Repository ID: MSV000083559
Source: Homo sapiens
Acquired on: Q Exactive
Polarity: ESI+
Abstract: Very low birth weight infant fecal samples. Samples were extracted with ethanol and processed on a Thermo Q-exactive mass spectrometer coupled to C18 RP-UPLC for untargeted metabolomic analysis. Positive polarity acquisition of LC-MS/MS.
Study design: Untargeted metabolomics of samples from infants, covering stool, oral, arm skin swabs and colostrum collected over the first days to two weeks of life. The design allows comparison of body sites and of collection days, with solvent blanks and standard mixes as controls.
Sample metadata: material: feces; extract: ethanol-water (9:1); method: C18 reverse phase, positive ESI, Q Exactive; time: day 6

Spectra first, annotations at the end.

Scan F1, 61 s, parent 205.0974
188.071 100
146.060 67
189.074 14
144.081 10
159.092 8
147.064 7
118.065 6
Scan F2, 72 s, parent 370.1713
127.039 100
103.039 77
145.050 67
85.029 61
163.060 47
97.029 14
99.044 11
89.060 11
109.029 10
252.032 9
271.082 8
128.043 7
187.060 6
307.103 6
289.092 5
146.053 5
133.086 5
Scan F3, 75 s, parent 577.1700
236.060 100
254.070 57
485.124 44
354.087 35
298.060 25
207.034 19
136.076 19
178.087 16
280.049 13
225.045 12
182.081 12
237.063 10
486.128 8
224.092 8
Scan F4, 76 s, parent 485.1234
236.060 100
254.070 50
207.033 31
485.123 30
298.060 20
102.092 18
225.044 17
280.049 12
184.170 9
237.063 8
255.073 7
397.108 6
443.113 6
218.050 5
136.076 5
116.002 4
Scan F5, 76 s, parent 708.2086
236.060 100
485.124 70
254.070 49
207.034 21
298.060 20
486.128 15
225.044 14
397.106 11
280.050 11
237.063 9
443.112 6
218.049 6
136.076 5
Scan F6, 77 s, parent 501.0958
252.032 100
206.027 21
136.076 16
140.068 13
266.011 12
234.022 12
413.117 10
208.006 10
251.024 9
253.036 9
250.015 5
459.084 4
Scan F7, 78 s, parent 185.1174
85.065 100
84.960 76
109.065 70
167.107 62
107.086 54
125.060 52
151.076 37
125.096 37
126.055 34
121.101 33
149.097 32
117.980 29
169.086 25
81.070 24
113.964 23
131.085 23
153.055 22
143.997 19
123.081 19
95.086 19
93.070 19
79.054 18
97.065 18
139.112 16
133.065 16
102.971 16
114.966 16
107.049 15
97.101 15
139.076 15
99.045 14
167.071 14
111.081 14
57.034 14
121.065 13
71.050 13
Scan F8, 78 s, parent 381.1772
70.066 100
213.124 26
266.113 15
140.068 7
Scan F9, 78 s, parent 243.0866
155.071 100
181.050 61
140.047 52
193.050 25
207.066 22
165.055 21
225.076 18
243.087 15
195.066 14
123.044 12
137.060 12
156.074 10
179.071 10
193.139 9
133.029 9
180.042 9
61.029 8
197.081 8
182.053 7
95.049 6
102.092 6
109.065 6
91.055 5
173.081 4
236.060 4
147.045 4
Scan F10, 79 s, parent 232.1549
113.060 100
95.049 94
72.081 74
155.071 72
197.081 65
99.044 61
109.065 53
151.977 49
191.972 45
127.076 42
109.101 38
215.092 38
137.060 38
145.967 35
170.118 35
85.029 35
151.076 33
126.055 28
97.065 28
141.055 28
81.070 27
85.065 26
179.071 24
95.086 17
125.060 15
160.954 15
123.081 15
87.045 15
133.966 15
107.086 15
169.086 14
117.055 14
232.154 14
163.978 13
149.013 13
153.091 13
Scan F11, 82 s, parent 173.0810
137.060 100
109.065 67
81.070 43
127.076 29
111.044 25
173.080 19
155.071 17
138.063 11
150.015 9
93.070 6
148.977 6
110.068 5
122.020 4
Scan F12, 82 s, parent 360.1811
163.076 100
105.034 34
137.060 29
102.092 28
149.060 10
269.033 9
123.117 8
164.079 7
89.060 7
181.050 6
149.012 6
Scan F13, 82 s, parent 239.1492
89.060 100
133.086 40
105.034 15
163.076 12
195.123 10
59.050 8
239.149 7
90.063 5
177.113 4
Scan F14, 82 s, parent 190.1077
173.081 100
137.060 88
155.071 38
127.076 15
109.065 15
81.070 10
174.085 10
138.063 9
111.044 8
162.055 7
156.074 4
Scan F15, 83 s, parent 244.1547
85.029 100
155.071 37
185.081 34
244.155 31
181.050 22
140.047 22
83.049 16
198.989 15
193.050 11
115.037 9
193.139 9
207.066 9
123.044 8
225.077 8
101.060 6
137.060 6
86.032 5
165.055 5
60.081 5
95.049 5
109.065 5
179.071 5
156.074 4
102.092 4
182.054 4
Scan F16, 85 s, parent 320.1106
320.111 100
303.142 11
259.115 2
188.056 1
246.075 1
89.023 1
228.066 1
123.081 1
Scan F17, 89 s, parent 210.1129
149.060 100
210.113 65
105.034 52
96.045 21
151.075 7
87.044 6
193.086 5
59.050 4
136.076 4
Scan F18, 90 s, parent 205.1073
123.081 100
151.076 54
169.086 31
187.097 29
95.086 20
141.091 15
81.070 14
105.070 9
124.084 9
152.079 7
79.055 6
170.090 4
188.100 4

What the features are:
F1 (205.0974): Putatively Tryptophan (C11H12N2O2, [M+H]+): NC(Cc1c[nH]c2ccccc12)C(=O)O The isomer O=C(O)CNCc1c[nH]c2ccccc12 fits about as well.
Assigned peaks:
- 188.071 C11H10NO2+ (NH3 lost)
- 159.092 C10H11N2+ (CH2O2 lost)
- 146.060 C9H8NO+ (C2H5NO lost)
- 144.081 C10H10N+ (CH3NO2 lost)
- 118.065 C8H8N+ (C3H5NO2 lost)
F2 (370.1713): Ion C14H28NO10+, likely [M+NH4]+ of C14H24O10; structure open. Class: Saccharolipids. (p = 0.98).
Candidates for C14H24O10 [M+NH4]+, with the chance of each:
- CCOC1OC(COC(=O)CC(C)(O)CC(=O)O)C(O)C(O)C1O, p=0.23
- CCOC1OC(CO)C(OC(=O)CC(C)(O)CC(=O)O)C(O)C1O, p=0.07
- none of these, p=0.70
Assigned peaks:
- 307.103 C12H19O9+ (C2H9NO lost)
- 289.092 C12H17O8+ (C2H11NO2 lost)
- 271.082 C12H15O7+ (C2H13NO3 lost)
- 187.060 C8H11O5+
- 163.060 C6H11O5+
- 145.050 C6H9O4+
- 133.086 C6H13O3+
- 127.039 C6H7O3+
- 109.029 C6H5O2+
- 103.039 C4H7O3+
- 99.044 C5H7O2+
- 97.029 C5H5O2+
- 89.060 C4H9O2+
- 85.029 C4H5O2+
F3 (577.1700): Unknown.
F4 (485.1234): Unassigned.
F5 (708.2086): Not annotated.
F6 (501.0958): No confident match or formula.
F7 (185.1174): Ion formula C10H17O3+; adduct and structure open.
Assigned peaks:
- 169.086 C9H13O3+ (CH4 lost)
- 167.107 C10H15O2+ (H2O lost)
- 151.076 C9H11O2+ (CH6O lost)
- 149.097 C10H13O+ (2 H2O lost)
- 139.112 C9H15O+ (CH2O2 lost)
- 139.076 C8H11O2+ (C2H6O lost)
- 133.065 C9H9O+ (CH8O2 lost)
- 131.085 C10H11+ (3 H2O lost)
- 125.096 C8H13O+ (C2H4O2 lost)
- 125.060 C7H9O2+ (C3H8O lost)
- 123.081 C8H11O+ (C2H6O2 lost)
- 121.101 C9H13+ (CH2O2 + H2O lost)
- 121.065 C8H9O+ (C2H8O2 lost)
- 111.081 C7H11O+ (C3H6O2 lost)
- 109.065 C7H9O+ (C3H8O2 lost)
- 107.086 C8H11+ (C2H6O3 lost)
- 107.049 C7H7O+ (C3H10O2 lost)
- 99.045 C5H7O2+ (C5H10O lost)
- 97.101 C7H13+ (C3H4O3 lost)
- 97.065 C6H9O+ (C4H8O2 lost)
- 95.086 C7H11+ (C3H6O3 lost)
- 93.070 C7H9+ (C3H8O3 lost)
- 85.065 C5H9O+
- 81.070 C6H9+
- 79.054 C6H7+
- 71.050 C4H7O+
- 57.034 C3H5O+
F8 (381.1772): Ion C17H25N4O6+, likely [M+H]+ of C17H24N4O6; structure open.
Candidates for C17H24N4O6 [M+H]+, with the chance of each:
- O=C1CCC(C(=O)NCC(=O)N2CCCC2C(=O)N2CCCC2C(=O)O)N1 (in silico), p=0.20
- none of these, p=0.80
Assigned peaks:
- 266.113 C12H16N3O4+
- 213.124 C10H17N2O3+
- 70.066 C4H8N+
F9 (243.0866): Ion C11H15O6+, likely [M+H]+ of C11H14O6; structure open.
Candidates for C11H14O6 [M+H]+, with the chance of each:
- 2,3-dihydroxy-1-(4-hydroxy-3,5-dimethoxyphenyl)propan-1-one, COc1cc(C(=O)C(O)CO)cc(OC)c1O, p=0.48
- methyl 2-hydroxy-2-(4-hydroxy-3,5-dimethoxyphenyl)acetate, COC(=O)C(O)c1cc(OC)c(O)c(OC)c1, p=0.04
- none of these, p=0.48
Assigned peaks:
- 243.087 C11H15O6+ (precursor)
- 225.076 C11H13O5+ (H2O lost)
- 207.066 C11H11O4+ (2 H2O lost)
- 197.081 C10H13O4+ (CH2O2 lost)
- 195.066 C10H11O4+ (CH4O2 lost)
- 193.050 C10H9O4+ (CH6O2 lost)
- 181.050 C9H9O4+ (C2H6O2 lost)
- 179.071 C10H11O3+ (CH2O2 + H2O lost)
- 173.081 C8H13O4+ (C3H2O2 lost)
- 165.055 C9H9O3+ (C2H6O3 lost)
- 155.071 C8H11O3+ (C3H4O3 lost)
- 147.045 C9H7O2+ (C2H8O4 lost)
- 140.047 C7H8O3+•
- 137.060 C8H9O2+
- 133.029 C8H5O2+
- 123.044 C7H7O2+
- 109.065 C7H9O+
- 95.049 C6H7O+
- 91.055 C7H7+
- 61.029 C2H5O2+
F10 (232.1549): Ion formula C11H22NO4+; adduct and structure open.
Assigned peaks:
- 232.154 C11H22NO4+ (precursor)
- 170.118 C9H16NO2+ (C2H6O2 lost)
- 169.086 C9H13O3+ (C2H9NO lost)
- 155.071 C8H11O3+ (C3H11NO lost)
- 153.091 C9H13O2+ (C2H9NO2 lost)
- 151.076 C9H11O2+ (C2H11NO2 lost)
- 137.060 C8H9O2+ (C3H13NO2 lost)
- 127.076 C7H11O2+
- 125.060 C7H9O2+
- 123.081 C8H11O+
- 117.055 C5H9O3+
- 113.060 C6H9O2+
- 109.101 C8H13+
- 109.065 C7H9O+
- 107.086 C8H11+
- 99.044 C5H7O2+
- 97.065 C6H9O+
- 95.086 C7H11+
- 95.049 C6H7O+
- 87.045 C4H7O2+
- 85.065 C5H9O+
- 85.029 C4H5O2+
- 81.070 C6H9+
F11 (173.0810): Ion formula C8H13O4+; adduct and structure open.
Assigned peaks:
- 173.080 C8H13O4+ (precursor)
- 155.071 C8H11O3+ (H2O lost)
- 137.060 C8H9O2+ (2 H2O lost)
- 127.076 C7H11O2+ (CH2O2 lost)
- 111.044 C6H7O2+ (C2H6O2 lost)
- 109.065 C7H9O+ (CH2O2 + H2O lost)
- 93.070 C7H9+ (CH4O4 lost)
- 81.070 C6H9+ (C2H4O4 lost)
F12 (360.1811): Ion formula C20H26NO5+; adduct and structure open. (p = 0.98).
Assigned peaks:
- 181.050 C9H9O4+
- 163.076 C10H11O2+
- 149.060 C9H9O2+
- 137.060 C8H9O2+
- 123.117 C9H15+
- 105.034 C7H5O+
F13 (239.1492): Ion formula C10H23O6+; adduct and structure open. Class: Organooxygen compounds. Possibly formed in the source. (p = 1.00).
Assigned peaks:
- 239.149 C10H23O6+ (precursor)
- 195.123 C8H19O5+ (C2H4O lost)
- 177.113 C8H17O4+ (C2H6O2 lost)
- 133.086 C6H13O3+
- 105.034 C7H5O+
- 89.060 C4H9O2+
- 59.050 C3H7O+
F14 (190.1077): Ion formula C8H16NO4+; adduct and structure open. (p = 1.00).
Assigned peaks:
- 173.081 C8H13O4+ (NH3 lost)
- 155.071 C8H11O3+ (H2O + NH3 lost)
- 137.060 C8H9O2+ (2 H2O + NH3 lost)
- 127.076 C7H11O2+ (CH5NO2 lost)
- 111.044 C6H7O2+ (C2H9NO2 lost)
- 109.065 C7H9O+ (CH7NO3 lost)
- 81.070 C6H9+
F15 (244.1547): CAR 5:1, C12H21NO4, [M+H]+; acylcarnitine by its class-specific fragments.
Assigned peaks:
- 244.155 C12H22NO4+ (precursor)
- 185.081 C9H13O4+ (C3H9N lost)
- 155.071 C8H11O3+ (C4H11NO lost)
- 140.047 C7H8O3+•
- 123.044 C7H7O2+
- 109.065 C7H9O+
- 102.092 C5H12NO+
- 101.060 C5H9O2+
- 95.049 C6H7O+
- 85.029 C4H5O2+
- 83.049 C5H7O+
- 60.081 C3H10N+
F16 (320.1106): Not annotated.
F17 (210.1129): Ion formula C11H16NO3+; adduct and structure open.
Candidates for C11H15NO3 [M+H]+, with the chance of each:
- N,N-bis(2-hydroxyethyl)benzamide, O=C(c1ccccc1)N(CCO)CCO, p=0.28
- none of these, p=0.72
Assigned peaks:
- 210.113 C11H16NO3+ (precursor)
- 193.086 C11H13O3+ (NH3 lost)
- 151.075 C9H11O2+ (C2H5NO lost)
- 149.060 C9H9O2+ (C2H7NO lost)
- 136.076 C8H10NO+ (C3H6O2 lost)
- 105.034 C7H5O+
- 96.045 C5H6NO+
- 87.044 C4H7O2+
- 59.050 C3H7O+
F18 (205.1073): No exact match. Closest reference: Hydroxysebacic acid, O=C(O)CCCCCCC(O)CC(=O)O ([M+H]+ 219.1227), shifted by -14.0157 (-CH2). 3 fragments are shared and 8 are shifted. Likely C9H16O5, observed as [M+H]+. The link is tentative.
Assigned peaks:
- 187.097 C9H15O4+ (H2O lost)
- 169.086 C9H13O3+ (2 H2O lost)
- 151.076 C9H11O2+ (3 H2O lost)
- 141.091 C8H13O2+ (CH2O2 + H2O lost)
- 123.081 C8H11O+ (CH6O4 lost)
- 105.070 C8H9+
- 95.086 C7H11+
- 81.070 C6H9+
- 79.055 C6H7+
